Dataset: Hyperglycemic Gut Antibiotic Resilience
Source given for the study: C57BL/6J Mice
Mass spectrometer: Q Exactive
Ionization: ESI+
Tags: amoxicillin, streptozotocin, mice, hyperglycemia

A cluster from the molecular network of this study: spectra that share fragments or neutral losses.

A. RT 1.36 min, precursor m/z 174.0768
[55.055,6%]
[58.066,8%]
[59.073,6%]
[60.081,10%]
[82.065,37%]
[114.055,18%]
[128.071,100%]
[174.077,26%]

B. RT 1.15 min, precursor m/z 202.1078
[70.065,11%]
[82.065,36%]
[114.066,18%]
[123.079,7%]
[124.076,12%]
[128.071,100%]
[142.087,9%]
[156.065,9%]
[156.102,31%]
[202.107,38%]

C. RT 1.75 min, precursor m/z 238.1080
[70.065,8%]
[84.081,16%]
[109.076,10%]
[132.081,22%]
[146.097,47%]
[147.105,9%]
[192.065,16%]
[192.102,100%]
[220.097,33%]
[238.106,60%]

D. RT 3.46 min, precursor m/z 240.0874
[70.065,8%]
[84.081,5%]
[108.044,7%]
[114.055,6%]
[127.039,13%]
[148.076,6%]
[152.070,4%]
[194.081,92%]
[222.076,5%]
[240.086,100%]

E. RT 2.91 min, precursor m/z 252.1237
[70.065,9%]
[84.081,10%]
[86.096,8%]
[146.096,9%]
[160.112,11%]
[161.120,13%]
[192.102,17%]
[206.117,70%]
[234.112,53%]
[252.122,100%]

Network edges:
C to E: +14.016, +CH2
A to C: +64.031, +C5H4
A to D: +66.011, +C4H2O
A to B: +28.031, +C2H4

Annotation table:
C: [M+H]+ of C12H15NO4; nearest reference O=C(O)C(C)NC(Cc1ccccc1)C(=O)O, or a close isomer.
E: Ion C13H18NO4+, likely [M+H]+ of C13H17NO4; structure open. Estimated probability 0.94.
A: Level 3: related to the [M+H]+ ion of a known compound, CC(NC(CC(=O)O)C(=O)O)C(=O)O, with -O2 (-31.9898 Da). Formula C7H11NO4, [M+H]+. The formula is firmer than the structure.
D: Ion C11H14NO5+, likely [M+H]+ of C11H13NO5; structure open. Class: Carboxylic acids and derivatives. Estimated probability 0.93.
B: Composition C9H16NO4+; not identified further. Class: Carboxylic acids and derivatives.
